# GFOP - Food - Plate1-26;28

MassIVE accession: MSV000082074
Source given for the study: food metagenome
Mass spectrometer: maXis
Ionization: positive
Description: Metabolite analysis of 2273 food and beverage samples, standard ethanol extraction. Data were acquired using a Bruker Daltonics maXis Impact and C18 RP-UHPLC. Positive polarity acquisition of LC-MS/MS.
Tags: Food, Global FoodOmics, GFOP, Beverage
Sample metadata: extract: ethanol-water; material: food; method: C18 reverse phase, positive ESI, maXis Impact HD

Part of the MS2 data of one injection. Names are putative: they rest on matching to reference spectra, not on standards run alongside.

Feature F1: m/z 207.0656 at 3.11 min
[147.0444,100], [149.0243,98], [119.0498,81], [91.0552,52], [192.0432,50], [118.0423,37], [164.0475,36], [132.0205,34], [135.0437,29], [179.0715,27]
The ion is C11H11O4+. (p = 1.00).
Peak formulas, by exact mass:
  192.0432: C10H8O4+•
  179.0715: C10H11O3+
  164.0475: C9H8O3+•
  149.0243: C8H5O3+
  147.0444: C9H7O2+
  135.0437: C8H7O2+
  119.0498: C8H7O+
  118.0423: C8H6O+•
  91.0552: C7H7+

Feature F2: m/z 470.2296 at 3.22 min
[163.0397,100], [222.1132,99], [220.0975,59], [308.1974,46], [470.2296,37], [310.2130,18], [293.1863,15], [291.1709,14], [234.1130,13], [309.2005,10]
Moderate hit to Di-caffeoyl-spermidine, O=C(C=Cc1ccc(O)c(O)c1)NCCCCNCCCNC(=O)C=Cc1ccc(O)c(O)c1; C25H31N3O6 as [M+H]+. The formula is firmer than the structure.
Peak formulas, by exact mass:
  470.2296: precursor
  308.1974: C16H26N3O3+
  291.1709: C16H23N2O3+
  234.1130: C13H16NO3+
  220.0975: C12H14NO3+
  163.0397: C9H7O3+

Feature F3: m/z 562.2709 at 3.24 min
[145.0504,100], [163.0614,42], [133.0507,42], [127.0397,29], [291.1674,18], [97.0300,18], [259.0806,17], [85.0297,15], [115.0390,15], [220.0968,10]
C22H44NO15+; most likely C22H40O15 as [M+NH4]+. No structure assigned. (p = 0.97).
Peak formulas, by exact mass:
  220.0968: C12H14NO3+
  163.0614: C6H11O5+
  145.0504: C6H9O4+
  133.0507: C5H9O4+
  127.0397: C6H7O3+
  115.0390: C5H7O3+
  85.0297: C4H5O2+

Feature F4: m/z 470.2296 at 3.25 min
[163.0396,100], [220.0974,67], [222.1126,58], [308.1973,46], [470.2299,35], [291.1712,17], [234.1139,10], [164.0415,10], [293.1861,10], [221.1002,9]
Formula C25H31N3O6, ion [M+H]+. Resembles Di-caffeoyl-spermidine (O=C(C=Cc1ccc(O)c(O)c1)NCCCCNCCCNC(=O)C=Cc1ccc(O)c(O)c1) but not peak for peak; possibly an isomer.
Peak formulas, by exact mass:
  470.2299: precursor
  308.1973: C16H26N3O3+
  291.1712: C16H23N2O3+
  234.1139: C13H16NO3+
  220.0974: C12H14NO3+
  163.0396: C9H7O3+

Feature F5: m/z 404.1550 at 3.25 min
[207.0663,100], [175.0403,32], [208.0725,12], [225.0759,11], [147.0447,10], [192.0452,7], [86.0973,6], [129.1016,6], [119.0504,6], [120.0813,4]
Sinapoylhexoside, COc1cc(C=CC(=O)OC2OC(CO)C(O)C(O)C2O)cc(OC)c1O or a close isomer (C17H22O10, [M+NH4]+). (p = 0.93).
Chance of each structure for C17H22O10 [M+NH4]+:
  Sinapoylhexoside, COc1cc(C=CC(=O)OC2OC(CO)C(O)C(O)C2O)cc(OC)c1O, p=0.36
  Sinapic acid O-glucoside, COc1cc(C=CC(=O)O)cc(OC)c1OC1OC(CO)C(O)C(O)C1O, p=0.13
  other, p=0.51
Peak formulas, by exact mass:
  225.0759: C11H13O5+
  207.0663: C11H11O4+
  175.0403: C10H7O3+
  147.0447: C9H7O2+
  119.0504: C8H7O+

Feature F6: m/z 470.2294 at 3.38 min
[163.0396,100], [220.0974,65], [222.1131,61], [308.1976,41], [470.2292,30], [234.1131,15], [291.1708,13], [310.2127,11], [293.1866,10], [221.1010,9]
C25H31N3O6, [M+H]+: Di-caffeoyl-spermidine or an isomer (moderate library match). C(CCNCCCCNC(=O)C=Cc1ccc(O)c(O)c1)NC(=O)C=Cc1ccc(O)c(O)c1.
Peak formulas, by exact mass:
  470.2292: precursor
  308.1976: C16H26N3O3+
  291.1708: C16H23N2O3+
  234.1131: C13H16NO3+
  220.0974: C12H14NO3+
  163.0396: C9H7O3+

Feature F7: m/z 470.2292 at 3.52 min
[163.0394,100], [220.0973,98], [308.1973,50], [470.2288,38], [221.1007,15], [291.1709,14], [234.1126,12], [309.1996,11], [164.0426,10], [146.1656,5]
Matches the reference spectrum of Di-caffeoyl-spermidine. Formula C25H31N3O6, ion [M+H]+, structure O=C(C=Cc1ccc(O)c(O)c1)NCCCCNCCCNC(=O)C=Cc1ccc(O)c(O)c1.
Peak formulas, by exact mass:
  470.2288: precursor
  308.1973: C16H26N3O3+
  291.1709: C16H23N2O3+
  234.1126: C13H16NO3+ (*CCCCNC(=O)C=Cc1ccc(O)c(O)c1)
  220.0973: C12H14NO3+ (*CCCNC(=O)C=Cc1ccc(O)c(O)c1)
  163.0394: C9H7O3+ caffeoyl acylium
  146.1656: C7H20N3+

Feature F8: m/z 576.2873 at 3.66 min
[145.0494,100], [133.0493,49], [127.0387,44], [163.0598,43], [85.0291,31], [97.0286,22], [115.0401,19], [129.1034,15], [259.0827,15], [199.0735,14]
C23H46NO15+; most likely C23H42O15 as [M+NH4]+. No structure assigned. (p = 0.97).
Peak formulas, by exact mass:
  259.0827: C11H15O7+
  163.0598: C6H11O5+
  145.0494: C6H9O4+
  133.0493: C5H9O4+
  127.0387: C6H7O3+
  115.0401: C5H7O3+
  97.0286: C5H5O2+
  85.0291: C4H5O2+

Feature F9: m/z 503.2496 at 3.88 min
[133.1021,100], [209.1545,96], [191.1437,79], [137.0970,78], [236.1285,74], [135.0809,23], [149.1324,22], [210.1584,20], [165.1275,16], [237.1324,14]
C24H39O11+; most likely C24H38O11 as [M+H]+. No structure assigned. (p = 0.94).
Chance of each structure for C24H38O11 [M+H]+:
  Eriojaposide A, CC1=CC(=O)CC(C)(C)C1C=CC(C)OC1OC(COC2OCC(O)C(O)C2O)C(O)C(O)C1O, p=0.27
  CC1=CC(=O)CC(C)(C)C1C=CC(C)OC1OC(COC2OC(CO)C(O)C2O)C(O)C(O)C1O, p=0.10
  3-Oxo-alpha-ionol 9-[apiosyl-(1->6)-glucoside], CC1=CC(=O)CC(C)(C)C1C=CC(C)OC1OC(COC2OCC(O)(CO)C2O)C(O)C(O)C1O, p=0.08
  other, p=0.55
Peak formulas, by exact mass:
  209.1545: C13H21O2+
  191.1437: C13H19O+
  165.1275: C11H17O+
  149.1324: C11H17+
  137.0970: C9H13O+
  135.0809: C9H11O+
  133.1021: C10H13+

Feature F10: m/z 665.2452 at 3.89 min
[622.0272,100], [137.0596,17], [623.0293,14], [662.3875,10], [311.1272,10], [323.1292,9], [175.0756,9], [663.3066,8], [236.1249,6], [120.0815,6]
Unknown.

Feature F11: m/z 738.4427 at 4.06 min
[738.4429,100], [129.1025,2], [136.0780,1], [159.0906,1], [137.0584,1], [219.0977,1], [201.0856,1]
Unassigned.

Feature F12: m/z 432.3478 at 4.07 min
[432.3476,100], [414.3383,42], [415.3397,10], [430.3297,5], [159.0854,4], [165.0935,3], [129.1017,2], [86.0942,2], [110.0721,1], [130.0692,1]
The ion is C27H46NO3+. (p = 0.94).
Peak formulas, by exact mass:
  432.3476: precursor
  414.3383: C27H44NO2+

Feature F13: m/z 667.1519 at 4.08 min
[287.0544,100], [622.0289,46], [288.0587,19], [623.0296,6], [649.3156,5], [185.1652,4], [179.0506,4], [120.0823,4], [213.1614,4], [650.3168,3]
Unassigned.

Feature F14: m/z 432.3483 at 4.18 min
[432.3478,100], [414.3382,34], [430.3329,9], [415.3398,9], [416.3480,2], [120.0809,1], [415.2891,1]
The ion is C27H46NO3+. Possibly formed in the source. (p = 1.00).
Peak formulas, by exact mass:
  432.3478: precursor
  414.3382: C27H44NO2+

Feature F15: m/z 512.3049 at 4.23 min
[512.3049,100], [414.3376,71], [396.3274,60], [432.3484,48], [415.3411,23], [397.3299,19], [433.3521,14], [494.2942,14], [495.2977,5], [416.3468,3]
C27H46NO6S+; most likely C27H45NO6S as [M+H]+. No structure assigned. (p = 0.95).
Chance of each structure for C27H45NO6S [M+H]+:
  CC1CCC2N(C1)CC1C3CC4C(CC(O)C5CC(OS(=O)(=O)O)CCC54C)C3CCC1C2(C)O (in silico), p=0.15
  other, p=0.85
Peak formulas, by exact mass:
  512.3049: precursor
  494.2942: C27H44NO5S+
  432.3484: C27H46NO3+
  414.3376: C27H44NO2+

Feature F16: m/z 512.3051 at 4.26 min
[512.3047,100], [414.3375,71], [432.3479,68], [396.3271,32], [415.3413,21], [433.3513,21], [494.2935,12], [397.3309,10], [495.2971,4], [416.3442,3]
C27H46NO6S+; most likely C27H45NO6S as [M+H]+. No structure assigned. (p = 0.95).
Chance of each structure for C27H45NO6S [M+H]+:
  CC1CCC2N(C1)CC1C3CC4C(CC(O)C5CC(OS(=O)(=O)O)CCC54C)C3CCC1C2(C)O (in silico), p=0.15
  other, p=0.85
Peak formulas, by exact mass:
  512.3047: precursor
  494.2935: C27H44NO5S+
  432.3479: C27H46NO3+
  414.3375: C27H44NO2+

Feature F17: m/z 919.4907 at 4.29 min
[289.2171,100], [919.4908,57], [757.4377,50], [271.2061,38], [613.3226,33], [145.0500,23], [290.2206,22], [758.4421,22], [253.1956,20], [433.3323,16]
The ion is C45H75O19+. Class: Steroids and steroid derivatives. (p = 0.95).
Peak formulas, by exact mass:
  919.4908: precursor
  757.4377: C39H65O14+
  613.3226: C31H49O12+
  433.3323: C27H45O4+
  289.2171: C19H29O2+
  271.2061: C19H27O+
  253.1956: C19H25+
  145.0500: C6H9O4+

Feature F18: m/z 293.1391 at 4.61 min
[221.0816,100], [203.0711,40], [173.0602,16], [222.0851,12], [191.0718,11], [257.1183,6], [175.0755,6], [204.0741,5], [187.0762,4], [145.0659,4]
The ion is C16H21O5+. (p = 1.00).
Chance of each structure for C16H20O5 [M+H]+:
  Coriandrone B, COc1cc2c(c3c1CC(O)C(C)(C)O3)C(=O)OC(C)C2, p=0.15
  C=C(C)C(O)Cc1c(OC)cc2c(c1O)C(=O)OC(C)C2, p=0.07
  COc1cc2c(c(O)c1CC1OC1(C)C)C(=O)OC(C)C2 (in silico), p=0.05
  Coriandrone A, COc1cc2c(c3c1CC(C(C)(C)O)O3)C(=O)OC(C)C2, p=0.05
  other, p=0.68
Peak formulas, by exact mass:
  257.1183: C16H17O3+
  221.0816: C12H13O4+
  203.0711: C12H11O3+
  191.0718: C11H11O3+
  187.0762: C12H11O2+
  175.0755: C11H11O2+
  173.0602: C11H9O2+
  145.0659: C10H9O+

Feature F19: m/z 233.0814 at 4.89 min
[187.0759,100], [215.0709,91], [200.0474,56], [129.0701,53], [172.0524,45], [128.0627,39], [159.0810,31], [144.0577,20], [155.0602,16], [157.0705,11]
The ion is C13H13O4+. (p = 1.00).
Peak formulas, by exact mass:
  215.0709: C13H11O3+
  200.0474: C12H8O3+•
  187.0759: C12H11O2+
  172.0524: C11H8O2+•
  159.0810: C11H11O+
  144.0577: C10H8O+•
  129.0701: C10H9+
  128.0627: C10H8+•

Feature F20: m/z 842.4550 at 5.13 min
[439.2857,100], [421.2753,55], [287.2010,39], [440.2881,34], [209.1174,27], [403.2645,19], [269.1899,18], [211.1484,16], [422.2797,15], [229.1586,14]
The ion is C42H68NO16+. (p = 0.98).
Peak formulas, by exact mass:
  439.2857: C28H39O4+
  421.2753: C28H37O3+
  403.2645: C28H35O2+
  287.2010: C19H27O2+
  269.1899: C19H25O+
  229.1586: C16H21O+
  211.1484: C16H19+
  209.1174: C12H17O3+

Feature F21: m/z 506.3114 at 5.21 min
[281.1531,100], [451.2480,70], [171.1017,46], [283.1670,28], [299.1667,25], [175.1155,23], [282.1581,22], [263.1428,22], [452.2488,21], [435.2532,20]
Unknown.

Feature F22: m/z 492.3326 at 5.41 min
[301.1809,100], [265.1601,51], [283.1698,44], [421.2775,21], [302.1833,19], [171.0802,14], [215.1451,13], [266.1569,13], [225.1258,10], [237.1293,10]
C28H46NO6+; most likely C28H42O6 as [M+NH4]+. No structure assigned. Class: Steroids and steroid derivatives. (p = 0.96).
Peak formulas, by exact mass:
  421.2775: C28H37O3+
  301.1809: C19H25O3+
  265.1601: C19H21O+
  237.1293: C17H17O+
  171.0802: C12H11O+

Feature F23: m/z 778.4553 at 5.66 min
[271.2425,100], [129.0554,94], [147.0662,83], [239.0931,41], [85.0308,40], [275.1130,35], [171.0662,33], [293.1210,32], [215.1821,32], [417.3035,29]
The ion is C38H68NO15+. (p = 0.99).
Peak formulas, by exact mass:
  293.1210: C22H15N+•
  275.1130: C12H19O7+
  271.2425: C20H31+
  239.0931: C12H15O5+
  171.0662: C8H11O4+
  147.0662: C6H11O4+
  129.0554: C6H9O3+

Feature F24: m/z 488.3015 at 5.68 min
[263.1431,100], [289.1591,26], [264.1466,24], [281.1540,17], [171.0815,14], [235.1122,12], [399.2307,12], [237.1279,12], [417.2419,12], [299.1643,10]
C28H42NO6+; most likely C28H38O6 as [M+NH4]+. No structure assigned. (p = 0.96).
Chance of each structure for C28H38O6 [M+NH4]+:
  Withanone, CC1=C(C)C(=O)OC(C(C)C2(O)CCC3C4C5OC5C5(O)CC=CC(=O)C5(C)C4CCC32C)C1, p=0.30
  CC1=C(C)C(=O)OC(C(C)C2(O)CCC3(O)C4CC=C5C(O)C=CC(=O)C5(C)C4CCC23C)C1, p=0.09
  Withastramonolide, 12-deoxy, CC1=C(CO)C(=O)OC(C(C)C2CCC3C4C5OC5C5(O)CC=CC(=O)C5(C)C4CCC23C)C1, p=0.04
  CC1=C(C)C(=O)OC(C(C)C2(O)CCC3C4C(O)C5OC56CC=CC(=O)C6(C)C4CCC32C)C1, p=0.04
  other, p=0.53
Peak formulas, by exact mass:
  417.2419: C28H33O3+
  299.1643: C19H23O3+
  281.1540: C19H21O2+
  263.1431: C19H19O+
  237.1279: C17H17O+
  235.1122: C17H15O+
  171.0815: C12H11O+

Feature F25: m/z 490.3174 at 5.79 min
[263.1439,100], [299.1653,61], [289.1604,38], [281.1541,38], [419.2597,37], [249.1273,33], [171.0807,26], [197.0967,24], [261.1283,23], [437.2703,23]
C28H44NO6+; most likely C28H40O6 as [M+NH4]+. No structure assigned. (p = 0.99).
Chance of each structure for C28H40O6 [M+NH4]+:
  CC1CC(C(C)C2(O)CCC3C4C5OC5C5(O)CC=CC(=O)C5(C)C4CCC32C)OC(=O)C1C, p=0.21
  Vamonolide, CC1CC(C(C)C2CCC3(O)C4C5OC5C5(O)CC=CC(=O)C5(C)C4CCC23C)OC(=O)C1C, p=0.07
  CC(C1CC(C)(O)C(C)C(=O)O1)C1CCC2C3C4OC4C4(O)CC=CC(=O)C4(C)C3CCC12C, p=0.03
  other, p=0.69
Peak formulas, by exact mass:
  437.2703: C28H37O4+
  419.2597: C28H35O3+
  299.1653: C19H23O3+
  263.1439: C19H19O+
  261.1283: C19H17O+
  249.1273: C18H17O+
  197.0967: C14H13O+
  171.0807: C12H11O+

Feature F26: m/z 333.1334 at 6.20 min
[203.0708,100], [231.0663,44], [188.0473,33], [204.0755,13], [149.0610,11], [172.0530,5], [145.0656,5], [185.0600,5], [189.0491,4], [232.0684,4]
C18H21O6+; most likely C18H20O6 as [M+H]+. No structure assigned. (p = 0.97).
Peak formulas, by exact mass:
  231.0663: C13H11O4+
  203.0708: C12H11O3+
  188.0473: C11H8O3+•
  185.0600: C12H9O2+
  149.0610: C9H9O2+
  145.0656: C10H9O+

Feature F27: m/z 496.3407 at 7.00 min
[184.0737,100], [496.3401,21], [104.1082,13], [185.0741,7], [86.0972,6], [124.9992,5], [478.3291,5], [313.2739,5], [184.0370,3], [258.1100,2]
[M+H]+ of LPC 16:0, C24H50NO7P (rule-based lipid annotation).
Peak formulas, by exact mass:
  496.3401: precursor
  478.3291: C24H49NO6P+
  313.2739: C19H37O3+
  184.0737: C5H15NO4P+
  104.1082: C5H14NO+
  86.0972: C5H12N+

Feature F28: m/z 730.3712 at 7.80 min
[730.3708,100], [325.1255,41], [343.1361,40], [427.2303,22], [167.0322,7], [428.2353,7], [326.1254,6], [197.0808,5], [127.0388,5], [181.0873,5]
Unknown.

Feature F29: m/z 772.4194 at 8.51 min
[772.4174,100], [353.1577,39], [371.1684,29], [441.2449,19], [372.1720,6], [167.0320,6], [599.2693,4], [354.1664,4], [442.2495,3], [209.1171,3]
Unknown.

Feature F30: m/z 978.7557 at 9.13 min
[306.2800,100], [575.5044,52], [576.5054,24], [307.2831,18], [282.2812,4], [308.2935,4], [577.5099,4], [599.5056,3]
C57H105NO9P+; most likely C57H104NO9P as [M+H]+. No structure assigned. (p = 0.99).
Chance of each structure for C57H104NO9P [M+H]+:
  CCCCCC=CCC=CCCCCCCCC(=O)NCCOP(=O)(O)OCC(COC(=O)CCCCCCCCCCCCCCC)OC(=O)CCCCCCCC=CCC=CCCCCC, p=0.45
  CCCCCC=CCC=CCCCCCCCC(=O)NCCOP(=O)(O)OCC(COC(=O)CCCCCCCC=CCC=CCCCCC)OC(=O)CCCCCCCCCCCCCCC, p=0.25
  other, p=0.30
Peak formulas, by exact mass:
  575.5044: C37H67O4+
  306.2800: C20H36NO+
  282.2812: C18H36NO+

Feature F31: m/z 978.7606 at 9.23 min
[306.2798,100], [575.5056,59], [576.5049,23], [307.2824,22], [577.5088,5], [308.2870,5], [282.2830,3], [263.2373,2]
C57H105NO9P+; most likely C57H104NO9P as [M+H]+. No structure assigned. (p = 0.99).
Chance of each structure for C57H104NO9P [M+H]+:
  CCCCCC=CCC=CCCCCCCCC(=O)NCCOP(=O)(O)OCC(COC(=O)CCCCCCCCCCCCCCC)OC(=O)CCCCCCCC=CCC=CCCCCC, p=0.45
  CCCCCC=CCC=CCCCCCCCC(=O)NCCOP(=O)(O)OCC(COC(=O)CCCCCCCC=CCC=CCCCCC)OC(=O)CCCCCCCCCCCCCCC, p=0.25
  other, p=0.30
Peak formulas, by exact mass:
  575.5056: C37H67O4+
  306.2798: C20H36NO+

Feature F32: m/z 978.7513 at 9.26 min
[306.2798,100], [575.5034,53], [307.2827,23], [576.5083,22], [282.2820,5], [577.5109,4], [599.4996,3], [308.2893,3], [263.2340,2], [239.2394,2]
C57H105NO9P+; most likely C57H104NO9P as [M+H]+. No structure assigned. (p = 0.99).
Chance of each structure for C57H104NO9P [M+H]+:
  CCCCCC=CCC=CCCCCCCCC(=O)NCCOP(=O)(O)OCC(COC(=O)CCCCCCCCCCCCCCC)OC(=O)CCCCCCCC=CCC=CCCCCC, p=0.45
  CCCCCC=CCC=CCCCCCCCC(=O)NCCOP(=O)(O)OCC(COC(=O)CCCCCCCC=CCC=CCCCCC)OC(=O)CCCCCCCCCCCCCCC, p=0.25
  other, p=0.30
Peak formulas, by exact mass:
  575.5034: C37H67O4+
  306.2798: C20H36NO+

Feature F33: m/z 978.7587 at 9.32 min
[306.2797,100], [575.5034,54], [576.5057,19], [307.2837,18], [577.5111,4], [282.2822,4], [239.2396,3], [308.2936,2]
C57H105NO9P+; most likely C57H104NO9P as [M+H]+. No structure assigned. (p = 0.99).
Chance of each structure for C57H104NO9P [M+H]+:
  CCCCCC=CCC=CCCCCCCCC(=O)NCCOP(=O)(O)OCC(COC(=O)CCCCCCCCCCCCCCC)OC(=O)CCCCCCCC=CCC=CCCCCC, p=0.45
  CCCCCC=CCC=CCCCCCCCC(=O)NCCOP(=O)(O)OCC(COC(=O)CCCCCCCC=CCC=CCCCCC)OC(=O)CCCCCCCCCCCCCCC, p=0.25
  other, p=0.30
Peak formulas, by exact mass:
  575.5034: C37H67O4+
  306.2797: C20H36NO+

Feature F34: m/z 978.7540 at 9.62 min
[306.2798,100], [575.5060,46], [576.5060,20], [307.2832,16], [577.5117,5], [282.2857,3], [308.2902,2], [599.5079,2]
C57H105NO9P+; most likely C57H104NO9P as [M+H]+. No structure assigned. (p = 0.99).
Chance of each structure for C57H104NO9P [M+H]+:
  CCCCCC=CCC=CCCCCCCCC(=O)NCCOP(=O)(O)OCC(COC(=O)CCCCCCCCCCCCCCC)OC(=O)CCCCCCCC=CCC=CCCCCC, p=0.45
  CCCCCC=CCC=CCCCCCCCC(=O)NCCOP(=O)(O)OCC(COC(=O)CCCCCCCC=CCC=CCCCCC)OC(=O)CCCCCCCCCCCCCCC, p=0.25
  other, p=0.30
Peak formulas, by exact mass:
  575.5060: C37H67O4+
  306.2798: C20H36NO+

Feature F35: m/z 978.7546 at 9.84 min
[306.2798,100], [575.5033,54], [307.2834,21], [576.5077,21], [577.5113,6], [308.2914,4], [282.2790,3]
C57H105NO9P+; most likely C57H104NO9P as [M+H]+. No structure assigned. (p = 0.99).
Chance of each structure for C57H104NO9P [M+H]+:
  CCCCCC=CCC=CCCCCCCCC(=O)NCCOP(=O)(O)OCC(COC(=O)CCCCCCCCCCCCCCC)OC(=O)CCCCCCCC=CCC=CCCCCC, p=0.45
  CCCCCC=CCC=CCCCCCCCC(=O)NCCOP(=O)(O)OCC(COC(=O)CCCCCCCC=CCC=CCCCCC)OC(=O)CCCCCCCCCCCCCCC, p=0.25
  other, p=0.30
Peak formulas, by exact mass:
  575.5033: C37H67O4+
  306.2798: C20H36NO+

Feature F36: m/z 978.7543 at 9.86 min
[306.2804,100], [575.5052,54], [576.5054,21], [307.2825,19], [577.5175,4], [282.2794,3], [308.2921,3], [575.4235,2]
C57H105NO9P+; most likely C57H104NO9P as [M+H]+. No structure assigned. Class: Glycerophospholipids. (p = 0.99).
Chance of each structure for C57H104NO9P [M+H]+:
  CCCCCC=CCC=CCCCCCCCC(=O)NCCOP(=O)(O)OCC(COC(=O)CCCCCCCCCCCCCCC)OC(=O)CCCCCCCC=CCC=CCCCCC, p=0.45
  CCCCCC=CCC=CCCCCCCCC(=O)NCCOP(=O)(O)OCC(COC(=O)CCCCCCCC=CCC=CCCCCC)OC(=O)CCCCCCCCCCCCCCC, p=0.25
  other, p=0.30
Peak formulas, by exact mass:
  575.5052: C37H67O4+
  306.2804: C20H36NO+

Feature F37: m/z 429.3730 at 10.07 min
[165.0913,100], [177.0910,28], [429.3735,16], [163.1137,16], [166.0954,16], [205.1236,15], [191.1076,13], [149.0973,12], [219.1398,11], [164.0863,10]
The ion is C29H49O2+. (p = 0.98).
Chance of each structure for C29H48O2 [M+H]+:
  Cc1c(C)c2c(c(C)c1O)CCC(C)(C=CCC(C)CCCC(C)CCCC(C)C)O2, p=0.26
  other, p=0.74
Peak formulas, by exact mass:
  429.3735: precursor
  219.1398: C14H19O2+
  205.1236: C13H17O2+
  191.1076: C12H15O2+
  177.0910: C11H13O2+
  165.0913: C10H13O2+
  149.0973: C10H13O+

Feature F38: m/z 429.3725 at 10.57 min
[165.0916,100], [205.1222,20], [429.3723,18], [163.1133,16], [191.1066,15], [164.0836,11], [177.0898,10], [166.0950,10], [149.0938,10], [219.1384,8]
The ion is C29H49O2+. (p = 0.98).
Chance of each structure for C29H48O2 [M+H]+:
  Cc1c(C)c2c(c(C)c1O)CCC(C)(C=CCC(C)CCCC(C)CCCC(C)C)O2, p=0.26
  other, p=0.74
Peak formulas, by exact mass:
  429.3723: precursor
  219.1384: C14H19O2+
  205.1222: C13H17O2+
  191.1066: C12H15O2+
  165.0916: C10H13O2+
  164.0836: C10H12O2+•
  163.1133: C11H15O+

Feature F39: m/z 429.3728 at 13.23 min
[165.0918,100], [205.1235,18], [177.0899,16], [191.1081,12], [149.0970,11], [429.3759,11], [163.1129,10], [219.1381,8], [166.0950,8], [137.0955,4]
The ion is C29H49O2+. (p = 0.98).
Chance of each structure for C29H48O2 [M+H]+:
  Cc1c(C)c2c(c(C)c1O)CCC(C)(C=CCC(C)CCCC(C)CCCC(C)C)O2, p=0.26
  other, p=0.74
Peak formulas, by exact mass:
  429.3759: precursor
  219.1381: C14H19O2+
  205.1235: C13H17O2+
  191.1081: C12H15O2+
  165.0918: C10H13O2+
  163.1129: C11H15O+
  149.0970: C10H13O+
